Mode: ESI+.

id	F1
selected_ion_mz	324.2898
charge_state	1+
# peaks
307.2612 100 C20H35O2+ loss of NH3
81.0711 51 C6H9+
95.0862 50 C7H11+
67.0558 34 C5H7+
109.1011 32 C8H13+
69.0714 30 C5H9+
289.2507 25 C20H33O+ loss of H2O + NH3
324.2889 23 C20H38NO2+ (precursor)
93.0709 23 C7H9+
121.1011 21 C9H13+
107.0860 16 C8H11+
153.1258 15
135.1158 14 C10H15+
83.0857 14 C6H11+
97.0649 13 C6H9O+
79.0558 13 C6H7+
279.2661 13 C19H35O+ loss of CH3NO
123.1168 13 C9H15+
133.1003 11 C10H13+
83.0505 9 C5H7O+
55.0567 9
271.2409 9 C20H31+ loss of 2 H2O + NH3
71.0867 9 C5H11+
55.0201 8
141.1261 8 C9H17O+
137.1323 8 C10H17+
91.0558 7 C7H7+
105.0699 7 C8H9+
Annotation: Composition C20H38NO2+; not identified further. Retention time: 461 s.

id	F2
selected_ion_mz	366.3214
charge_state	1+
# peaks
349.2929 100 C19H41O5+ loss of NH3
89.0605 53
195.1204 51
133.0851 32
45.0363 21
85.1009 18 C6H13+
133.0645 17
71.0875 17
177.0981 13
181.0845 7
57.0757 6
55.0624 6
43.0565 3
Annotation: Likely formula C19H40O5 ([M+NH4]+, ion C19H44NO5+). Retention time: 464 s.
Candidates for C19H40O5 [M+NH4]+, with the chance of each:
- 0.12 2-[2-[2-(2-undecoxyethoxy)ethoxy]ethoxy]ethanol, CCCCCCCCCCCOCCOCCOCCOCCO
- 0.04 2-[2-[2-[2-(8-methyldecoxy)ethoxy]ethoxy]ethoxy]ethanol, CCC(C)CCCCCCCOCCOCCOCCOCCO
- 0.84 not listed

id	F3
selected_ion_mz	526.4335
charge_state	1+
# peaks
509.4047 100 C27H57O8+ loss of NH3
526.4269 28 C27H60NO8+ (precursor)
509.3413 17
89.0603 13
184.0749 10
327.1995 10 C14H31O8+
327.2125 10
133.0882 9
125.0015 8
113.0640 8
80.0512 7
223.1495 6 C17H19+
85.1005 5 C6H13+
136.1129 2
97.0990 2
45.0356 1
Annotation: Likely formula C27H56O8 ([M+NH4]+, ion C27H60NO8+). Retention time: 466 s.
Candidates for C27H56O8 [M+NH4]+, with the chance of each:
- 0.32 CCCCCCCCCCCCCOCCOCCOCCOCCOCCOCCOCCO
- 0.08 CC(C)CCCCCCCCCCOCCOCCOCCOCCOCCOCCOCCO
- 0.60 not listed

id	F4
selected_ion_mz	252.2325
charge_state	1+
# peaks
81.0701 100 C6H9+
95.0847 90 C7H11+
69.0700 54 C5H9+
67.0548 50 C5H7+
55.0554 45 C4H7+
217.1950 38 C16H25+ loss of H2O + NH3
119.0839 33
79.0549 31 C6H7+
105.0684 29
91.0527 29
109.0999 29 C8H13+
93.0697 27 C7H9+
41.0405 27
107.0847 25 C8H11+
73.0289 23
83.0850 22 C6H11+
252.2314 20 C16H30NO+ (precursor)
135.1157 20 C10H15+
121.0993 17
133.1022 16 C10H13+
97.1017 16 C7H13+
147.1158 14
77.0383 13 C6H5+
123.1182 13 C9H15+
97.0641 13 C6H9O+
161.1342 13
57.0720 11
235.1984 9
Annotation: Composition C16H30NO+; not identified further. Retention time: 468 s.

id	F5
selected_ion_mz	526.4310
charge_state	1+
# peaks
509.4036 100 C27H57O8+ loss of NH3
133.0859 28
89.0602 20
177.1122 19
327.2037 15 C14H31O8+
85.1002 7 C6H13+
111.1181 6 C8H15+
57.0738 5
73.0294 4 C3H5O2+
71.0859 4 C5H11+
45.0359 4
99.1136 4
97.0998 2
170.1131 2
Annotation: Likely formula C27H56O8 ([M+NH4]+, ion C27H60NO8+). Retention time: 468 s.
Candidates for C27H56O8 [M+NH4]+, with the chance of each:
- 0.32 CCCCCCCCCCCCCOCCOCCOCCOCCOCCOCCOCCO
- 0.08 CC(C)CCCCCCCCCCOCCOCCOCCOCCOCCOCCOCCO
- 0.60 not listed

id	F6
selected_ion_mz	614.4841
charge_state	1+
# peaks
614.4890 100 C31H68NO10+ (precursor)
337.2756 98 C21H37O3+
597.4611 96 C31H65O10+ loss of NH3
579.4167 43
133.0857 40 C6H13O3+
89.0601 26 C4H9O2+
177.1122 18 C8H17O4+
415.2679 16
597.4053 14
85.1008 13 C6H13+
353.2186 11
69.0712 8 C5H9+
57.0744 7
127.1486 7 C9H19+
45.0390 7
109.0551 6
221.1351 6
71.0880 5
117.0898 4 C6H13O2+
109.1000 4 C8H13+
95.0839 4
80.0500 4
279.2309 3
Annotation: Likely formula C31H64O10 ([M+NH4]+, ion C31H68NO10+). Retention time: 469 s.
Candidates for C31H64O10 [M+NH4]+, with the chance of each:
- 0.27 CCCCCCCCCCCCCOCCOCCOCCOCCOCCOCCOCCOCCOCCO
- 0.08 CC(C)CCCCCCCCCCOCCOCCOCCOCCOCCOCCOCCOCCOCCO
- 0.65 not listed

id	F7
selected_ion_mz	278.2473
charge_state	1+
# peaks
81.0704 100 C6H9+
95.0853 84 C7H11+
67.0555 74 C5H7+
261.2197 64 C18H29O+ loss of NH3
109.0992 49
79.0548 49 C6H7+
243.2082 47
93.0687 42 C7H9+
145.0997 36
135.1138 35
149.0256 29
91.0554 25 C7H7+
163.1455 23
119.0827 21
187.1520 19
69.0716 19
107.0866 19 C8H11+
105.0694 16 C8H9+
55.0573 16
121.1059 14
133.0994 14
147.1148 12
83.0856 12 C6H11+
161.1284 11
77.0394 11 C6H5+
131.0836 10
159.1108 10
99.0426 10
Annotation: Composition C18H32NO+; not identified further. Retention time: 472 s.

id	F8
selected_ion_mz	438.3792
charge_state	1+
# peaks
421.3557 100 C23H49O6+ loss of NH3
239.1468 22 C10H23O6+
133.0830 19
107.0500 14 C7H7O+
57.0721 11
89.0597 11
91.0588 10
85.1020 9 C6H13+
133.0633 7
45.0381 6
163.0747 6
99.1160 5 C7H15+
71.0895 5
253.1512 5
121.0639 2
95.0832 1
Annotation: Likely formula C23H48O6 ([M+NH4]+, ion C23H52NO6+). Retention time: 472 s.
Candidates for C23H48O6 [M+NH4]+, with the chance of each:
- 0.13 2-[2-[2-[2-(2-tridecoxyethoxy)ethoxy]ethoxy]ethoxy]ethanol, CCCCCCCCCCCCCOCCOCCOCCOCCOCCO
- 0.09 CC(C)CCCCCCCCCCOCCOCCOCCOCCOCCO
- 0.03 CCCCCCCCCCC(C)COCCOCCOCCOCCOCCO (in silico)
- 0.75 not listed

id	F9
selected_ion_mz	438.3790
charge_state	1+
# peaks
421.3495 100 C23H49O6+ loss of NH3
438.3740 32
89.0606 29
239.1469 24 C10H23O6+
107.0510 23
163.0777 19
71.0866 19 C5H11+
133.0681 19
133.0848 15
91.0567 13
341.2687 11
57.0731 11
45.0370 8
69.0749 6
420.3465 6
73.0666 6
163.0624 6
85.1013 5 C6H13+
113.1327 5 C8H17+
105.0686 5 C8H9+
197.0989 4
137.1311 4
135.0796 4
127.1460 3
421.2258 3
45.0424 2
175.0751 2
41.0418 2
Annotation: Likely formula C23H48O6 ([M+NH4]+, ion C23H52NO6+). Class: Organooxygen compounds. Retention time: 473 s.
Candidates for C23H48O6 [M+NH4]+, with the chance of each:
- 0.13 2-[2-[2-[2-(2-tridecoxyethoxy)ethoxy]ethoxy]ethoxy]ethanol, CCCCCCCCCCCCCOCCOCCOCCOCCOCCO
- 0.09 CC(C)CCCCCCCCCCOCCOCCOCCOCCOCCO
- 0.03 CCCCCCCCCCC(C)COCCOCCOCCOCCOCCO (in silico)
- 0.75 not listed

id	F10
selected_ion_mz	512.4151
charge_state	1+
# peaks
327.2016 100 C14H31O8+
512.4153 85 C26H58NO8+ (precursor)
89.0605 61 C4H9O2+
133.0861 53 C6H13O3+
495.3853 15 C26H55O8+ loss of NH3
177.1108 14 C8H17O4+
495.4069 11
283.1778 10 C12H27O7+
45.0347 6 C2H5O+
125.0567 5
177.1214 5
107.0498 4
135.1169 3
57.0706 3
79.0522 2
45.0446 2
44.9007 2
Annotation: Likely formula C26H54O8 ([M+NH4]+, ion C26H58NO8+). Class: Organooxygen compounds. Retention time: 474 s.
Candidates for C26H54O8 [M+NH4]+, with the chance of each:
- 0.18 Dodecylheptaglycol, CCCCCCCCCCCCOCCOCCOCCOCCOCCOCCOCCO
- 0.07 CCCCCCCCCCC(C)OCCOCCOCCOCCOCCOCCOCCO (in silico)
- 0.06 CCCCCCCC(CCCC)OCCOCCOCCOCCOCCOCCOCCO
- 0.69 not listed

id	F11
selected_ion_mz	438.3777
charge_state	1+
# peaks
421.3505 100 C23H49O6+ loss of NH3
239.1516 37
89.0604 35
133.0861 27
85.1020 16 C6H13+
57.0722 14
133.0640 12 C9H9O+
71.0866 12 C5H11+
177.1124 12
45.0380 9
127.1495 8 C9H19+
113.1332 8 C8H17+
91.0545 4 C7H7+
294.2451 4
271.2617 4
107.0529 3
105.0707 3
151.0965 3
99.1208 2
221.1416 2
41.0420 2
91.0610 2
341.2726 1
227.2374 1
Annotation: Likely formula C23H48O6 ([M+NH4]+, ion C23H52NO6+). Class: Organooxygen compounds. Retention time: 476 s.
Candidates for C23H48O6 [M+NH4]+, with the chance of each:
- 0.13 2-[2-[2-[2-(2-tridecoxyethoxy)ethoxy]ethoxy]ethoxy]ethanol, CCCCCCCCCCCCCOCCOCCOCCOCCOCCO
- 0.09 CC(C)CCCCCCCCCCOCCOCCOCCOCCOCCO
- 0.03 CCCCCCCCCCC(C)COCCOCCOCCOCCOCCO (in silico)
- 0.75 not listed

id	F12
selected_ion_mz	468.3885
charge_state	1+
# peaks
283.1733 100 C12H27O7+
89.0599 63
133.0853 37
451.3300 20
451.3595 18 C24H51O7+ loss of NH3
177.1112 17
468.3920 16 C24H54NO7+ (precursor)
45.0368 12
221.1363 11
239.1445 10
85.1021 5 C6H13+
415.3401 4
71.0850 3
59.0488 2
Annotation: Likely formula C24H50O7 ([M+NH4]+, ion C24H54NO7+). Retention time: 476 s.
Candidates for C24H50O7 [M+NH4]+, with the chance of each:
- 0.45 Hexaethylene glycol monododecyl ether, CCCCCCCCCCCCOCCOCCOCCOCCOCCOCCO
- 0.04 CCCCCCCCCCC(C)OCCOCCOCCOCCOCCOCCO (in silico)
- 0.03 CCCCCCCC(CCCC)OCCOCCOCCOCCOCCOCCO
- 0.48 not listed

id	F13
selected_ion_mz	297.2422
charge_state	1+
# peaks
93.0699 100 C7H9+
121.1007 80 C9H13+
135.1167 76 C10H15+
95.0846 62 C7H11+
79.0544 55 C6H7+
107.0841 54 C8H11+
81.0713 53 C6H9+
233.2261 52 C17H29+ loss of CH2O2 + H2O
67.0553 39 C5H7+
55.0564 39
69.0702 35 C5H9+
149.1346 28
261.2127 28
167.1435 27 C11H19O+
243.2097 25 C18H27+ loss of 3 H2O
83.0868 25 C6H11+
135.0790 24 C9H11O+
91.0530 24 C7H7+
125.0571 20
281.0620 20
55.0199 19
187.1512 16
77.0392 15 C6H5+
97.0998 15 C7H13+
109.1027 15 C8H13+
233.1897 14 C16H25O+ loss of C2H8O2
131.0822 12
163.1498 12 C12H19+
Annotation: Likely formula C18H32O3 ([M+H]+, ion C18H33O3+). Retention time: 479 s.

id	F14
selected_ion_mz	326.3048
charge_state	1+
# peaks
83.0860 100 C6H11+
95.0870 98 C7H11+
81.0704 81 C6H9+
109.1003 67 C8H13+
67.0563 67
309.2778 65 C20H37O2+ loss of NH3
175.1491 57 C13H19+
147.1167 55 C11H15+
121.1024 52 C9H13+
55.0582 48
133.1059 45
97.1005 42 C7H13+
57.0706 42 C4H9+
161.1337 41 C12H17+
119.0864 38 C9H11+
69.0704 38 C5H9+
326.3078 31 C20H40NO2+ (precursor)
93.0714 31 C7H9+
308.2908 30
71.0858 29 C5H11+
79.0550 29 C6H7+
195.1721 24
123.1147 24
291.2501 22
291.2749 22
273.2635 21
91.0530 21 C7H7+
142.1210 21
Annotation: Composition C20H40NO2+; not identified further. Retention time: 479 s.

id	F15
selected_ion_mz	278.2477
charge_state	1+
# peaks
81.0710 100 C6H9+
95.0862 82 C7H11+
67.0561 76
261.2204 46 C18H29O+ loss of NH3
109.1010 44 C8H13+
93.0706 30 C7H9+
243.2115 29 C18H27+ loss of H2O + NH3
107.0856 23 C8H11+
121.1010 21 C9H13+
79.0559 21
91.0551 21 C7H7+
131.0865 17 C10H11+
163.1493 17 C12H19+
135.1172 17 C10H15+
149.1322 16 C11H17+
145.1020 15 C11H13+
133.1012 15 C10H13+
105.0699 14 C8H9+
278.2457 14 C18H32NO+ (precursor)
161.1324 13 C12H17+
123.1171 12 C9H15+
159.1163 12
69.0710 11 C5H9+
119.0850 11 C9H11+
147.1180 11 C11H15+
173.1322 11
83.0868 10 C6H11+
55.0573 10
Annotation: Composition C18H32NO+; not identified further. Class: Fatty Acyls. Retention time: 480 s.

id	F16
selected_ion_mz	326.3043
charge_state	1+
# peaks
95.0855 100 C7H11+
81.0698 70 C6H9+
69.0714 57 C5H9+
55.0555 55 C4H7+
67.0560 53
309.2749 50
97.1008 47 C7H13+
151.1508 39
133.1012 38
207.1732 36
109.1011 33 C8H13+
212.2006 33
83.0870 33 C6H11+
107.0841 33 C8H11+
93.0696 32 C7H9+
57.0724 31
71.0869 31 C5H11+
91.0545 30
111.1170 28 C8H15+
175.1497 24
308.2890 24
177.1613 21
149.1315 18 C11H17+
123.1175 18 C9H15+
111.0799 17 C7H11O+
291.2641 16
135.1163 15 C10H15+
105.0682 14
Annotation: Level 3: related to FA 18:1 amide, with +C2H4O (+44.0262 Da). So [M+H]+ of C20H39NO2. Treat the relationship as a lead only. Retention time: 480 s.

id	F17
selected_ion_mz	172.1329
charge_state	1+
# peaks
67.0548 100 C5H7+
109.1011 53 C8H13+ loss of CH5NO2
81.0710 22 C6H9+ loss of C3H9NO2
79.0558 22 C6H7+ loss of C3H11NO2
91.0545 21 C7H7+ loss of C2H11NO2
55.0575 21
95.0845 16 C7H11+ loss of C2H7NO2
83.0843 11 C6H11+ loss of C3H7NO2
41.0457 11
155.1048 10
85.0663 8 C5H9O+ loss of C4H9NO
77.0399 7 C6H5+ loss of C3H13NO2
71.0480 7 C4H7O+
57.0348 6 C3H5O+
93.0683 6
69.0720 5
65.0425 2
65.0359 2
Annotation: Composition C9H18NO2+; not identified further. Retention time: 481 s.

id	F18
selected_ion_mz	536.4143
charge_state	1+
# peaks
501.3790 100 C28H53O7+ loss of H2O + NH3
427.3377 29
409.3312 27 C25H45O4+
353.3068 23
483.3558 10
281.0505 9
335.2979 7
307.3032 5
147.0670 5
109.1015 4 C8H13+
483.3851 4
81.0713 3
341.0367 3
191.1794 3
298.0870 3
289.2814 3
69.0702 2
221.1858 2
95.0844 2
177.1629 2
169.1174 2
97.1045 2
97.0664 2
137.1460 2
317.2738 2
121.1001 2
83.0857 2
167.1404 1
Annotation: Likely formula C28H54O8 ([M+NH4]+, ion C28H58NO8+). Retention time: 481 s.
Candidates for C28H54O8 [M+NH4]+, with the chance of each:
- 0.15 O=C(CCCCCCCCCCCCCCCCCCCCC(=O)OCC(O)CO)OCC(O)CO (in silico)
- 0.05 O=C(CCCCCCCCCCCCCCCCCCCCC(=O)OC(CO)CO)OC(CO)CO (in silico)
- 0.05 CC(C)CCCCCCCCCCCCCCCC(CC(=O)OCC(O)CO)C(=O)OCC(O)CO
- 0.75 not listed

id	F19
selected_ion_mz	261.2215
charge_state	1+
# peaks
93.0687 100 C7H9+
79.0540 100 C6H7+
261.2196 77 C18H29O+ (precursor)
91.0552 68 C7H7+
135.1153 65
67.0551 55 C5H7+
105.0683 51
81.0703 49 C6H9+
107.0859 47 C8H11+
77.0402 46 C6H5+
121.0990 45
55.0534 40 C4H7+
133.0973 28
149.1294 26
161.1296 25
187.1479 24 C14H19+ loss of C4H10O
109.1033 23
111.0817 18 C7H11O+
103.0551 18 C8H7+
107.0919 9
131.0807 7
69.0716 7
243.2048 7
95.0846 6 C7H11+
147.1139 5
119.0846 5 C9H11+
Annotation: Composition C18H29O+; not identified further. Retention time: 482 s.

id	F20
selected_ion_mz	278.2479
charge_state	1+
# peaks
81.0708 100 C6H9+
95.0857 82 C7H11+
67.0560 75
109.1013 38 C8H13+
261.2204 28 C18H29O+ loss of NH3
93.0700 27 C7H9+
107.0854 27 C8H11+
79.0548 24 C6H7+
91.0551 22 C7H7+
121.1009 19 C9H13+
243.2083 18
135.1158 18 C10H15+
149.1314 16 C11H17+
145.0987 16
131.0837 15
123.1162 14 C9H15+
105.0702 14 C8H9+
278.2443 13
69.0707 12 C5H9+
55.0556 12 C4H7+
77.0391 11 C6H5+
119.0853 11 C9H11+
173.1306 10
161.1309 10
163.1464 10
133.1005 9 C10H13+
83.0862 9 C6H11+
187.1494 8
Annotation: Composition C18H32NO+; not identified further. Class: Fatty Acyls. Retention time: 483 s.

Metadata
Acquired on: TripleTOF 5600
Run type: pooled QC
Method: positive mode, TripleTOF 5600
Study: Nitrogen deposition soil samples
Tags: untargeted soil metabolomics
